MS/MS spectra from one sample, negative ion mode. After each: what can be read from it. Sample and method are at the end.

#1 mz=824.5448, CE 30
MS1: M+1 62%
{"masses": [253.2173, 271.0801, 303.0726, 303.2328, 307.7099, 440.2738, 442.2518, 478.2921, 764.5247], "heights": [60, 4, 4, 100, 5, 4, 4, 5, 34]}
Fragments: 764.5247 C43H75NO8P-, 303.2328 C20H31O2-, 253.2173 C16H29O2-. Fragments are those of a phosphatidylcholine. Mass fits PC 16:1_20:4, C44H78NO8P, as [M+HCOO]-. Eluted at 888 s.

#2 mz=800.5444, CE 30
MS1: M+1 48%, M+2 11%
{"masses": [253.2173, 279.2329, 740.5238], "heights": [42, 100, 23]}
Fragment formulas: 740.5238 C41H75NO8P-, 279.2329 C18H31O2-, 253.2173 C16H29O2-. Fragments are those of a phosphatidylcholine. Mass fits PC 16:1_18:2, C42H78NO8P, as [M+HCOO]-. Eluted at 903 s.

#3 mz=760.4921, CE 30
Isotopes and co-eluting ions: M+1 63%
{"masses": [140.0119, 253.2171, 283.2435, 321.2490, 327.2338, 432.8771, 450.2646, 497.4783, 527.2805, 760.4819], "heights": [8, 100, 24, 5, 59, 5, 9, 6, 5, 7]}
Fragment formulas: 450.2646 C28H36NO4-, 327.2338 C22H31O2-, 283.2435 C21H31-, 253.2171 C16H29O2-, 140.0119 C2H7NO4P-. [M-H]- of PE 16:1_22:6, C43H72NO8P (rule-based lipid annotation). Eluted at 894 s.

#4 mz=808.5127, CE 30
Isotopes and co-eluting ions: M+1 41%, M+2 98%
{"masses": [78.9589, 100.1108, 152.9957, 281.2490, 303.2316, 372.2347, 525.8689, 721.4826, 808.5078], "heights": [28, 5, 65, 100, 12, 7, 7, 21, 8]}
Fragments: 721.4826 C41H70O8P-, 281.2490 C18H33O2-, 152.9957 C3H6O5P-, 78.9589 O3P-. Head-group and chain ions give phosphatidylserine: PS 18:1_20:4, C44H76NO10P, [M-H]-. Eluted at 885 s.

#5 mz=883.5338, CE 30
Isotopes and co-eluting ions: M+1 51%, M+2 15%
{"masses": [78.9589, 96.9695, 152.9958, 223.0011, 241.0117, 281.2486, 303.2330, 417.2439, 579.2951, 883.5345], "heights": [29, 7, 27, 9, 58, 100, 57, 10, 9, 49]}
Head-group and chain ions give phosphatidylinositol: PI 18:1_20:4, C47H81O13P, [M-H]-. Eluted at 879 s.

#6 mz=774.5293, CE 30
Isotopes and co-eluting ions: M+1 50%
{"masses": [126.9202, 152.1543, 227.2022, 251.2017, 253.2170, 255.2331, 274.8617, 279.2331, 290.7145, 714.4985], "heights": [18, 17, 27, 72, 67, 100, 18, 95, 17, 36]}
Lipid PC 32:2 (C40H76NO8P, [M+HCOO]-); chains and positions are not fixed. Eluted at 895 s.

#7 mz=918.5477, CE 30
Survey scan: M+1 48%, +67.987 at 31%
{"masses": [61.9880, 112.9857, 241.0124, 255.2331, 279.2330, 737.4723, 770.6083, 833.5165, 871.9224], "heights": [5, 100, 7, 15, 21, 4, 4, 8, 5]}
The ion is C48H82NNaO12P-. Another ion of the same compound would help confirm this. Eluted at 887 s.

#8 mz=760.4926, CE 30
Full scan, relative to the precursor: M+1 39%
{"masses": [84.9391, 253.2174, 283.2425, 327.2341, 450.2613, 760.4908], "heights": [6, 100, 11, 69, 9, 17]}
Main product ions: 450.2613 C21H41NO7P-, 283.2425 C21H31-, 253.2174 C16H29O2-. Likely formula C43H72NO8P ([M-H]-, ion C43H71NO8P-). Likely class: Glycerophospholipids. Eluted at 904 s.

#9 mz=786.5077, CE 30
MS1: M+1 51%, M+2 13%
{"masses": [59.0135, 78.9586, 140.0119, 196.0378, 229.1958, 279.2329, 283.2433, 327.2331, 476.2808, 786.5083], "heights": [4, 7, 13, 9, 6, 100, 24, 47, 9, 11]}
Fragments: 476.2808 C30H38NO4-, 327.2331 C22H31O2-, 283.2433 C21H31-, 279.2329 C18H31O2-, 196.0378 C5H11NO5P-, 140.0119 C2H7NO4P-. Head-group and chain ions give phosphatidylethanolamine: PE 18:2_22:6, C45H74NO8P, [M-H]-. Eluted at 901 s.

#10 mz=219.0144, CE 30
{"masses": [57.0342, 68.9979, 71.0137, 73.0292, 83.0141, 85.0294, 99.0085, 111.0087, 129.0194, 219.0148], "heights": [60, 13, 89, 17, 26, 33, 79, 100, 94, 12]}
Peaks explained: 129.0194 C5H5O4-, 111.0087 C5H3O3-, 99.0085 C4H3O3-, 85.0294 C4H5O2-, 71.0137 C3H3O2-, 57.0342 C3H5O-. The ion is C7H7O8-. Eluted at 892 s.

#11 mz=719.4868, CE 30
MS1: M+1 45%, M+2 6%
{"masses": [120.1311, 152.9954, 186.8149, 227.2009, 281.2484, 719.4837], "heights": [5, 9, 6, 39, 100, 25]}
phosphatidylglycerol (or its isomer BMP); PG 14:0_18:1; C38H73O10P; [M-H]-. Chain lengths come from the fragments; sn-positions and double-bond positions are open. Eluted at 886 s.

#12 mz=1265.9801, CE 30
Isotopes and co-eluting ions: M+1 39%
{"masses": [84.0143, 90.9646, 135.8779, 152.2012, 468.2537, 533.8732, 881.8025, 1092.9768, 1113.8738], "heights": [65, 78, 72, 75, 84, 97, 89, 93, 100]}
Not annotated. Eluted at 905 s.

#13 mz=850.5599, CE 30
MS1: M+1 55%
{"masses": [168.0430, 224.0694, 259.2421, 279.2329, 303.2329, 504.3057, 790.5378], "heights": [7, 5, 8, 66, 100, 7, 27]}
Fragment formulas: 790.5378 C45H77NO8P-, 303.2329 C20H31O2-, 279.2329 C18H31O2-, 259.2421 C19H31-, 224.0694 C7H15NO5P-, 168.0430 C4H11NO4P-. Head-group and chain ions give phosphatidylcholine: PC 18:2_20:4, C46H80NO8P, [M+HCOO]-. Eluted at 903 s.

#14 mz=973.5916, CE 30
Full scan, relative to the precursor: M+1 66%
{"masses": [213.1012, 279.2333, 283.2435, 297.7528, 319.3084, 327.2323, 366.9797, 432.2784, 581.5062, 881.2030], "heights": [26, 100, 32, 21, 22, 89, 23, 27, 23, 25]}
No annotation. Eluted at 906 s.

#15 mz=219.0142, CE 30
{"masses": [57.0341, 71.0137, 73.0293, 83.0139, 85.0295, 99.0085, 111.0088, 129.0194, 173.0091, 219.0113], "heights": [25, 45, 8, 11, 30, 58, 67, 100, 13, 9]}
Assigned ions: 129.0194 C5H5O4-, 111.0088 C5H3O3-, 99.0085 C4H3O3-, 85.0295 C4H5O2-, 71.0137 C3H3O2-, 57.0341 C3H5O-. The ion is C7H7O8-. Eluted at 903 s.

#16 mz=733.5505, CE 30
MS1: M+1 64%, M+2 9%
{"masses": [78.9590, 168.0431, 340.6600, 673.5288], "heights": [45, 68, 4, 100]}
Fragments: 673.5288 C37H74N2O6P-, 168.0431 C4H11NO4P-, 78.9590 O3P-. Fragments are those of a sphingomyelin. Mass fits SM 33:1;O2, C38H77N2O6P, as [M+HCOO]-. Eluted at 904 s.

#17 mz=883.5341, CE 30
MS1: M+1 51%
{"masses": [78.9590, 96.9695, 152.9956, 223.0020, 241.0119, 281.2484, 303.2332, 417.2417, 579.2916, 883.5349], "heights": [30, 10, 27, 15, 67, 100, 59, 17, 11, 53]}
Main product ions: 303.2332 C20H31O2-, 281.2484 C18H33O2-, 241.0119 C6H10O8P-, 78.9590 O3P-. [M-H]- of PI 18:1_20:4, C47H81O13P (rule-based lipid annotation). Eluted at 889 s.

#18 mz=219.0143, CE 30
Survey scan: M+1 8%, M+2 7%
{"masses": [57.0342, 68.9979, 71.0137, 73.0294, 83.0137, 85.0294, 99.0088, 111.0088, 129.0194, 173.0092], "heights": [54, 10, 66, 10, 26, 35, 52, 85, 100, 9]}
Assigned ions: 129.0194 C5H5O4-, 111.0088 C5H3O3-, 71.0137 C3H3O2-, 57.0342 C3H5O-. The ion is C7H7O8-. Eluted at 880 s.

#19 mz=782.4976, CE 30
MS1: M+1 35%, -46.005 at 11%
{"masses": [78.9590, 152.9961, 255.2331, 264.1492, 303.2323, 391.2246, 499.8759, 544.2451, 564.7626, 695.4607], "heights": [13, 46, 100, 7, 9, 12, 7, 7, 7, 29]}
Main product ions: 255.2331 C16H31O2-, 152.9961 C3H6O5P-, 78.9590 O3P-. The ion is C42H73NO10P-. Likely class: Glycerophospholipids. Eluted at 879 s.

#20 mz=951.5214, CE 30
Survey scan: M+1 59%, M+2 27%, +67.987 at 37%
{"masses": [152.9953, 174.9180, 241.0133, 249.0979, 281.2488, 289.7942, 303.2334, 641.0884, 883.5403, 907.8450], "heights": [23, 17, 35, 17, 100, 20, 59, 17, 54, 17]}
Lipid PI 38:5 (C47H81O13P, [M-H+HCOONa]-); chains and positions are not fixed. Another ion of the same compound would help confirm this. Eluted at 885 s.

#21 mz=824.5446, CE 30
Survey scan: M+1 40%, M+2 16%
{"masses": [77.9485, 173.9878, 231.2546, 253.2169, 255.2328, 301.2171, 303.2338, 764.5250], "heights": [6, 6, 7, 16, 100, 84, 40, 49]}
Fragment formulas: 764.5250 C43H75NO8P-, 303.2338 C20H31O2-, 301.2171 C20H29O2-, 255.2328 C16H31O2-, 253.2169 C16H29O2-. phosphatidylcholine; PC 16:0_20:5; C44H78NO8P; [M+HCOO]-. Eluted at 898 s.

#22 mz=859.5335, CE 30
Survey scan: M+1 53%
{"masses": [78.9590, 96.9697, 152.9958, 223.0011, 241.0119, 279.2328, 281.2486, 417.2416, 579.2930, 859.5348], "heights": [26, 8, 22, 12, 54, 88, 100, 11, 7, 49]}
Fragment formulas: 281.2486 C18H33O2-, 279.2328 C18H31O2-, 241.0119 C6H10O8P-, 78.9590 O3P-. Level 3: PI 18:1_18:2 | C45H81O13P | [M-H]-. Double-bond positions are not determined. Eluted at 891 s.

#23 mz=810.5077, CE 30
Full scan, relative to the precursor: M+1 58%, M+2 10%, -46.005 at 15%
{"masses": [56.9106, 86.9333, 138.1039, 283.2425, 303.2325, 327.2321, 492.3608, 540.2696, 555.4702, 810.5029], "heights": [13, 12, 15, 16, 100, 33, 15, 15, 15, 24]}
Assigned ions: 327.2321 C22H31O2-, 303.2325 C20H31O2-. The ion is C47H73NO8P-. Likely class: Glycerophospholipids. Eluted at 883 s.

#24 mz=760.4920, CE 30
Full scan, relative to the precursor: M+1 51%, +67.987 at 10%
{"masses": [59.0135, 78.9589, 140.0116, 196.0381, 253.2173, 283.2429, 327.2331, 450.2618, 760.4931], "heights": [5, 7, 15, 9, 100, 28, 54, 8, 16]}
Fragments: 327.2331 C22H31O2-, 283.2429 C21H31-, 253.2173 C16H29O2-, 140.0116 C2H7NO4P-. PE 16:1_22:6, C43H72NO8P, [M-H]-; phosphatidylethanolamine by its class-specific fragments. Eluted at 883 s.

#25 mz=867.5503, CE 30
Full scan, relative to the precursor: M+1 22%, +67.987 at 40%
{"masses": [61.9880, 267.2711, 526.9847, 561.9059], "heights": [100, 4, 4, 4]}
No annotation. Eluted at 887 s.

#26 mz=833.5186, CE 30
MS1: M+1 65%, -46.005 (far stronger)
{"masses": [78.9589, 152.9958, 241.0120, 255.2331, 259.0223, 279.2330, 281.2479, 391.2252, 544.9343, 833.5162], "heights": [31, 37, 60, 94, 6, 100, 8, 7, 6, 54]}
Peaks explained: 279.2330 C18H31O2-, 255.2331 C16H31O2-. phosphatidylinositol; PI 16:0_18:2; C43H79O13P; [M-H]-. Eluted at 902 s.

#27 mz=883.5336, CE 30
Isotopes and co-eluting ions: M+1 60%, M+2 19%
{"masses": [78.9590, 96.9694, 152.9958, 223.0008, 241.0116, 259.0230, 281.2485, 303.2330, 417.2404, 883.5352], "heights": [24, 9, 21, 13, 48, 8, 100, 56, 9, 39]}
Main product ions: 303.2330 C20H31O2-, 281.2485 C18H33O2-, 241.0116 C6H10O8P-, 78.9590 O3P-. Level 3: PI 18:1_20:4 | C47H81O13P | [M-H]-. Eluted at 900 s.

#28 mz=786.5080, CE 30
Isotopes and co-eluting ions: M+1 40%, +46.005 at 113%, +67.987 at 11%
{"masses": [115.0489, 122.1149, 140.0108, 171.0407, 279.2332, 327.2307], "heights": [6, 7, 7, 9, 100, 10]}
Main product ions: 327.2307 C15H36O5P-, 279.2332 C18H31O2-, 140.0108 C2H7NO4P-. Likely formula C45H74NO8P ([M-H]-, ion C45H73NO8P-). Likely class: Glycerophospholipids. Eluted at 891 s.

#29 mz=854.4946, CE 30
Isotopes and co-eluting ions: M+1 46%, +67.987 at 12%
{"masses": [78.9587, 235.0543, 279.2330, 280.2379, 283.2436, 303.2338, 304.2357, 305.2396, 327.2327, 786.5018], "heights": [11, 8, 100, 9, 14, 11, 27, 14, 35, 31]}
Not annotated. Eluted at 897 s.

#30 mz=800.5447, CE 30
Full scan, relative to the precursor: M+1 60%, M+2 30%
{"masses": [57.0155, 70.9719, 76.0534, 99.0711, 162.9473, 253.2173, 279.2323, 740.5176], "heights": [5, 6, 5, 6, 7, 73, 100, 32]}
Peaks explained: 279.2323 C18H31O2-, 253.2173 C16H29O2-. Lipid PC 34:3 (C42H78NO8P, [M+HCOO]-); chains and positions are not fixed. Eluted at 882 s.

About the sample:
Acquired on: Thermo Q Exactive Orbitrap
Study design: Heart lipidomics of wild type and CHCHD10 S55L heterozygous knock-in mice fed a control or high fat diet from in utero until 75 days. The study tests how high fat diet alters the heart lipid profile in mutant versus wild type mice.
This injection: run type: pooled QC; method: negative mode; sample source: Heart; chromatography: Reversed phase; Imtakt Cadenza CD-C18 (150 x 2.1mm, 3um); genotype: WT
Study: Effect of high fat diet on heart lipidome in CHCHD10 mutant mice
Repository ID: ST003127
